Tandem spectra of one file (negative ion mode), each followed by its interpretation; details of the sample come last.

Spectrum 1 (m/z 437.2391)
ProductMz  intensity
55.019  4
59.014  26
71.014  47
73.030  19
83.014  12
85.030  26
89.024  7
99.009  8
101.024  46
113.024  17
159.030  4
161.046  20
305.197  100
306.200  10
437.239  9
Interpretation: Composition C20H37O10-; not identified further. Likely class: Fatty Acyls. Estimated probability 1.00. Energy setting: 27.5.
Annotated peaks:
- 55.019 C3H3O-
- 59.014 C2H3O2-
- 71.014 C3H3O2-
- 73.030 C3H5O2-
- 83.014 C4H3O2-
- 85.030 C4H5O2-
- 89.024 C3H5O3-
- 99.009 C4H3O3-
- 101.024 C4H5O3-
- 113.024 C5H5O3-
- 159.030 C6H7O5-
- 161.046 C6H9O5-
- 305.197 C15H29O6-
- 437.239 C20H37O10- (precursor)

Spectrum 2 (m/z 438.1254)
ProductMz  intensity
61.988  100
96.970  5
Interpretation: Not annotated. Energy setting: 27.5.

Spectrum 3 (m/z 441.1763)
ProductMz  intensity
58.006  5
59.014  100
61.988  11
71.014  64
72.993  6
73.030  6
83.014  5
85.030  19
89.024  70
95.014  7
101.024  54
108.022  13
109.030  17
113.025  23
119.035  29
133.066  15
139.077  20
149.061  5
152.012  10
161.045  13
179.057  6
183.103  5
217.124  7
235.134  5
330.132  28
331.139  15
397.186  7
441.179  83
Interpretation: Composition C21H29O10-; not identified further. Likely class: Prenol lipids. Estimated probability 1.00. Energy setting: 27.5.
Annotated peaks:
- 59.014 C2H3O2-
- 71.014 C3H3O2-
- 72.993 C2HO3-
- 73.030 C3H5O2-
- 83.014 C4H3O2-
- 85.030 C4H5O2-
- 89.024 C3H5O3-
- 95.014 C5H3O2-
- 101.024 C4H5O3-
- 108.022 C6H4O2-•
- 109.030 C6H5O2-
- 113.025 C5H5O3-
- 119.035 C4H7O4-
- 133.066 C9H9O-
- 139.077 C8H11O2-
- 149.061 C9H9O2-
- 152.012 C7H4O4-•
- 161.045 C6H9O5-
- 179.057 C6H11O6-
- 183.103 C10H15O3-
- 217.124 C14H17O2-
- 235.134 C14H19O3-
- 330.132 C15H22O8-•
- 441.179 C21H29O10- (precursor)

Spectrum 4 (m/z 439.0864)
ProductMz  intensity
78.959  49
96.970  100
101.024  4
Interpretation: Likely formula C12H25O15P ([M-H]-, ion C12H24O15P-). Estimated probability 0.98. Energy setting: 27.5.
Annotated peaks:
- 78.959 O3P-
- 96.970 H2O4P-
- 101.024 C4H5O3-
Possible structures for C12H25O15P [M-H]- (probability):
- O=P(O)(O)OC(O)C(O)C(O)C(O)C(O)COC1OC(CO)C(O)C(O)C1O (in silico), p=0.07
- O=P(O)(O)OCC(O)C(O)C(O)C(O)C(O)OCC1OC(O)C(O)C(O)C1O (in silico), p=0.03
- none of these, p=0.90

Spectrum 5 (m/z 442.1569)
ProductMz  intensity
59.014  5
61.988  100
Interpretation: Formula only (level 4): ion C16H28NO13-; adduct uncertain. Energy setting: 27.5.
Annotated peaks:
- 59.014 C2H3O2-

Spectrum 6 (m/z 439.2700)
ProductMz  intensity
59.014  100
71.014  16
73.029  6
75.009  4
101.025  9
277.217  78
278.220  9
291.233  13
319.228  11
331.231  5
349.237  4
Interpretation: Likely formula C24H40O7 ([M-H]-, ion C24H39O7-). Estimated probability 0.97. Energy setting: 27.5.
Annotated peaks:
- 59.014 C2H3O2-
- 71.014 C3H3O2-
- 73.029 C3H5O2-
- 75.009 C2H3O3-
- 101.025 C4H5O3-
- 277.217 C18H29O2-
- 291.233 C19H31O2-

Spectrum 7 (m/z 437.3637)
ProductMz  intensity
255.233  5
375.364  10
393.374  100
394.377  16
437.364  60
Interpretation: Composition C27H49O4-; not identified further. Estimated probability 0.95. Energy setting: 27.5.
Annotated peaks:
- 255.233 C16H31O2-
- 375.364 C26H47O- (loss of CH2O3)
- 393.374 C26H49O2- (loss of CO2)
- 437.364 C27H49O4- (precursor)

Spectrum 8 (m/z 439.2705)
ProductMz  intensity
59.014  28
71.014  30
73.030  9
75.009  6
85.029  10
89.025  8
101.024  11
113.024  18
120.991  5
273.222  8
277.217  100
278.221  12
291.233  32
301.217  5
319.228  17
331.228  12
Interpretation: Likely formula C24H40O7 ([M-H]-, ion C24H39O7-). Estimated probability 0.97. Energy setting: 27.5.
Annotated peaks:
- 59.014 C2H3O2-
- 71.014 C3H3O2-
- 73.030 C3H5O2-
- 75.009 C2H3O3-
- 85.029 C4H5O2-
- 89.025 C3H5O3-
- 101.024 C4H5O3-
- 113.024 C5H5O3-
- 273.222 C19H29O-
- 277.217 C18H29O2-
- 301.217 C20H29O2-
- 331.228 C21H31O3-

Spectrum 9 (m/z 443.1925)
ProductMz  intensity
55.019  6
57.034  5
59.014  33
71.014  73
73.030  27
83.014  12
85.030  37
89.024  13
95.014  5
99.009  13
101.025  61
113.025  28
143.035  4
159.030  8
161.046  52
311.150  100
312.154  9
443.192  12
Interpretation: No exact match. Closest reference: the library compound, CC1(C)C2CC=C(COC3OC(COC4OCC(O)(CO)C4O)C(O)C(O)C3O)C1C2 ([M-H]- 445.2079), shifted by -2.0157 (-H2). 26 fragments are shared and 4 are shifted. So [M-H]- of C21H32O10. Energy setting: 27.5.
Annotated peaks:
- 55.019 C3H3O-
- 57.034 C3H5O-
- 59.014 C2H3O2-
- 71.014 C3H3O2-
- 73.030 C3H5O2-
- 83.014 C4H3O2-
- 85.030 C4H5O2-
- 89.024 C3H5O3-
- 95.014 C5H3O2-
- 99.009 C4H3O3-
- 101.025 C4H5O3-
- 113.025 C5H5O3-
- 143.035 C6H7O4-
- 159.030 C6H7O5-
- 161.046 C6H9O5-
- 311.150 C16H23O6-
- 443.192 C21H31O10- (precursor)

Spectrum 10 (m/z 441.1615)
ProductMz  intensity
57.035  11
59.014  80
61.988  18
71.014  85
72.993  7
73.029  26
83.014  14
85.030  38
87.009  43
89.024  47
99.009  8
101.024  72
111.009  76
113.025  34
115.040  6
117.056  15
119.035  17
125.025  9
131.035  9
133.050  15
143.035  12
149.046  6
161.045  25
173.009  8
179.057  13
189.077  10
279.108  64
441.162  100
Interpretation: Composition C17H29O13-; not identified further. Estimated probability 0.97. Energy setting: 27.5.
Annotated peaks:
- 57.035 C3H5O-
- 59.014 C2H3O2-
- 71.014 C3H3O2-
- 72.993 C2HO3-
- 73.029 C3H5O2-
- 83.014 C4H3O2-
- 85.030 C4H5O2-
- 87.009 C3H3O3-
- 89.024 C3H5O3-
- 99.009 C4H3O3-
- 101.024 C4H5O3-
- 111.009 C5H3O3-
- 113.025 C5H5O3-
- 115.040 C5H7O3-
- 117.056 C5H9O3-
- 119.035 C4H7O4-
- 125.025 C6H5O3-
- 131.035 C5H7O4-
- 133.050 C5H9O4-
- 143.035 C6H7O4-
- 149.046 C5H9O5-
- 161.045 C6H9O5-
- 173.009 C6H5O6-
- 179.057 C6H11O6-
- 189.077 C8H13O5-
- 279.108 C11H19O8-
- 441.162 C17H29O13- (precursor)

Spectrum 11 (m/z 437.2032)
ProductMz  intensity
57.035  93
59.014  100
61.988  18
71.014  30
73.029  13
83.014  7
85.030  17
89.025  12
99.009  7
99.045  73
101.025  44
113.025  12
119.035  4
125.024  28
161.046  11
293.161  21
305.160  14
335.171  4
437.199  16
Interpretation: Composition C19H33O11-; not identified further. Estimated probability 1.00. Energy setting: 27.5.
Annotated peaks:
- 57.035 C3H5O-
- 59.014 C2H3O2-
- 71.014 C3H3O2-
- 73.029 C3H5O2-
- 83.014 C4H3O2-
- 85.030 C4H5O2-
- 89.025 C3H5O3-
- 99.009 C4H3O3-
- 99.045 C5H7O2-
- 101.025 C4H5O3-
- 113.025 C5H5O3-
- 119.035 C4H7O4-
- 125.024 C6H5O3-
- 161.046 C6H9O5-
- 293.161 C13H25O7-
- 305.160 C14H25O7-
- 437.199 C19H33O11- (precursor)

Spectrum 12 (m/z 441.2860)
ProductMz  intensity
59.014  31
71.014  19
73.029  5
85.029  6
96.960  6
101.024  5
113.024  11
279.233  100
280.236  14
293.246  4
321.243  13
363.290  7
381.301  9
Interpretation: Composition C24H41O7-; not identified further. Estimated probability 1.00. Energy setting: 27.5.
Annotated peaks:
- 59.014 C2H3O2-
- 71.014 C3H3O2-
- 73.029 C3H5O2-
- 85.029 C4H5O2-
- 101.024 C4H5O3-
- 113.024 C5H5O3-
- 279.233 C18H31O2-
- 363.290 C23H39O3- (loss of CH2O4)

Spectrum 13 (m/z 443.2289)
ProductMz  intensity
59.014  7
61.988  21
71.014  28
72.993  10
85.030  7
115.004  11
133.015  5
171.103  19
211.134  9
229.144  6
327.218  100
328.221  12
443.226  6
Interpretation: Composition C22H35O9-; not identified further. Estimated probability 0.90. Energy setting: 27.5.
Annotated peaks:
- 59.014 C2H3O2-
- 71.014 C3H3O2-
- 72.993 C2HO3-
- 85.030 C4H5O2-
- 115.004 C4H3O4-
- 133.015 C4H5O5-
- 171.103 C9H15O3-
- 211.134 C12H19O3-
- 327.218 C18H31O5-
- 443.226 C22H35O9- (precursor)

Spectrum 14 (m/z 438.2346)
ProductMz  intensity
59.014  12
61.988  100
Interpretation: Precursor ion composition C19H36NO10-; no structure assigned. Energy setting: 27.5.
Annotated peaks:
- 59.014 C2H3O2-

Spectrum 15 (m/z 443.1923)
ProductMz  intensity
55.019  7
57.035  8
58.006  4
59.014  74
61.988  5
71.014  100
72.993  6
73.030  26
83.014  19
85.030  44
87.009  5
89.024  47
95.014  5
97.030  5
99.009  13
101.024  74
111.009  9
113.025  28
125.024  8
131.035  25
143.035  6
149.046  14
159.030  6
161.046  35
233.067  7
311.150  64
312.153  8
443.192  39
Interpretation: Composition C21H31O10-; not identified further. Likely class: Prenol lipids. Estimated probability 1.00. Energy setting: 27.5.
Annotated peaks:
- 55.019 C3H3O-
- 57.035 C3H5O-
- 59.014 C2H3O2-
- 71.014 C3H3O2-
- 72.993 C2HO3-
- 73.030 C3H5O2-
- 83.014 C4H3O2-
- 85.030 C4H5O2-
- 87.009 C3H3O3-
- 89.024 C3H5O3-
- 95.014 C5H3O2-
- 97.030 C5H5O2-
- 99.009 C4H3O3-
- 101.024 C4H5O3-
- 111.009 C5H3O3-
- 113.025 C5H5O3-
- 125.024 C6H5O3-
- 131.035 C5H7O4-
- 143.035 C6H7O4-
- 149.046 C5H9O5-
- 159.030 C6H7O5-
- 161.046 C6H9O5-
- 233.067 C9H13O7-
- 311.150 C16H23O6-
- 443.192 C21H31O10- (precursor)

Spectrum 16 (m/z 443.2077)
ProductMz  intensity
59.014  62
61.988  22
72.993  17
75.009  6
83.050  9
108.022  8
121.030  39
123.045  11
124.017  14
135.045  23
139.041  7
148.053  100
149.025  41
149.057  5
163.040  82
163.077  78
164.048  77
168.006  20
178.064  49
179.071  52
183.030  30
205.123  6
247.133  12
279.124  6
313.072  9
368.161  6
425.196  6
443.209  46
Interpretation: Composition C25H31O7-; not identified further. Estimated probability 0.97. Energy setting: 27.5.
Annotated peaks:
- 59.014 C2H3O2-
- 72.993 C2HO3-
- 75.009 C2H3O3-
- 83.050 C5H7O-
- 121.030 C7H5O2-
- 123.045 C7H7O2-
- 124.017 C6H4O3-•
- 135.045 C8H7O2-
- 139.041 C7H7O3-
- 148.053 C9H8O2-•
- 149.025 C8H5O3-
- 163.040 C9H7O3-
- 163.077 C10H11O2-
- 164.048 C9H8O3-•
- 168.006 C7H4O5-•
- 178.064 C10H10O3-•
- 179.071 C10H11O3-
- 183.030 C8H7O5-
- 205.123 C13H17O2-
- 279.124 C15H19O5-
- 313.072 C17H13O6-
- 443.209 C25H31O7- (precursor)

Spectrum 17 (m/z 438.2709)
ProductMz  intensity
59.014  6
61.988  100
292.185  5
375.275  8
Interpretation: Precursor ion composition C20H40NO9-; no structure assigned. Energy setting: 27.5.
Annotated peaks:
- 59.014 C2H3O2-

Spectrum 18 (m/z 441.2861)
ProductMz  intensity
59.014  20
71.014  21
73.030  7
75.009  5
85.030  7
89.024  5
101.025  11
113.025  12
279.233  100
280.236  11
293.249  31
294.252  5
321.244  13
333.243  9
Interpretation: Composition C24H41O7-; not identified further. Estimated probability 1.00. Energy setting: 27.5.
Annotated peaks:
- 59.014 C2H3O2-
- 71.014 C3H3O2-
- 73.030 C3H5O2-
- 75.009 C2H3O3-
- 85.030 C4H5O2-
- 89.024 C3H5O3-
- 101.025 C4H5O3-
- 113.025 C5H5O3-
- 279.233 C18H31O2-
- 293.249 C19H33O2-
- 321.244 C20H33O3-
- 333.243 C21H33O3-

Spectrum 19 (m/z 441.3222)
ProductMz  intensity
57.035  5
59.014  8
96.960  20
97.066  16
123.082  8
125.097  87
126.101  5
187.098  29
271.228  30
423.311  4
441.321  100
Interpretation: Likely formula C25H46O6 ([M-H]-, ion C25H45O6-). Estimated probability 0.98. Energy setting: 27.5.
Annotated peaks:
- 57.035 C3H5O-
- 59.014 C2H3O2-
- 97.066 C6H9O-
- 123.082 C8H11O-
- 125.097 C8H13O-
- 187.098 C9H15O4-
- 271.228 C16H31O3-
- 441.321 C25H45O6- (precursor)
Possible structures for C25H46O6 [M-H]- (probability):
- O=C(O)CCCCCCCCCCCCCCCOC(=O)CCCCCCCC(=O)O (in silico), p=0.17
- none of these, p=0.83

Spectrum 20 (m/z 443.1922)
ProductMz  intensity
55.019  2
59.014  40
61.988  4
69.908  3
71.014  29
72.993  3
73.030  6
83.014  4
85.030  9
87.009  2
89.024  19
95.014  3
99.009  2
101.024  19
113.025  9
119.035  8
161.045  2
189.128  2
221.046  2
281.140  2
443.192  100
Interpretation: Likely formula C21H32O10 ([M-H]-, ion C21H31O10-). Likely class: Prenol lipids. Estimated probability 0.98. Energy setting: 27.5.
Annotated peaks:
- 55.019 C3H3O-
- 59.014 C2H3O2-
- 71.014 C3H3O2-
- 72.993 C2HO3-
- 73.030 C3H5O2-
- 83.014 C4H3O2-
- 85.030 C4H5O2-
- 87.009 C3H3O3-
- 89.024 C3H5O3-
- 95.014 C5H3O2-
- 99.009 C4H3O3-
- 101.024 C4H5O3-
- 113.025 C5H5O3-
- 119.035 C4H7O4-
- 161.045 C6H9O5-
- 189.128 C13H17O-
- 221.046 C11H9O5-
- 281.140 C15H21O5-
- 443.192 C21H31O10- (precursor)
Possible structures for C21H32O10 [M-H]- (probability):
- dihydrophaseic acid 4-O-glucoside, CC(C=CC1(O)C2(C)COC1(C)CC(OC1OC(CO)C(O)C(O)C1O)C2)=CC(=O)O, p=0.16
- none of these, p=0.84

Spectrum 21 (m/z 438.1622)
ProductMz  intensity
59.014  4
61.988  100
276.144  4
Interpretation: Not annotated. Energy setting: 27.5.

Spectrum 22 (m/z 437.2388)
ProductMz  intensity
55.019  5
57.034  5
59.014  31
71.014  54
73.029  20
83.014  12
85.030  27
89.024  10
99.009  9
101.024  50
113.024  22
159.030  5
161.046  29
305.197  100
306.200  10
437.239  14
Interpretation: Likely formula C20H38O10 ([M-H]-, ion C20H37O10-). Likely class: Fatty Acyls. Estimated probability 0.99. Energy setting: 27.5.
Annotated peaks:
- 55.019 C3H3O-
- 57.034 C3H5O-
- 59.014 C2H3O2-
- 71.014 C3H3O2-
- 73.029 C3H5O2-
- 83.014 C4H3O2-
- 85.030 C4H5O2-
- 89.024 C3H5O3-
- 99.009 C4H3O3-
- 101.024 C4H5O3-
- 113.024 C5H5O3-
- 159.030 C6H7O5-
- 161.046 C6H9O5-
- 305.197 C15H29O6-
- 437.239 C20H37O10- (precursor)

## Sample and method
Study organism: Laurus nobilis
Instrument: Q Exactive
Data set: Reference metabolome of Laurus nobilis, several tissues, redundant spectra removed
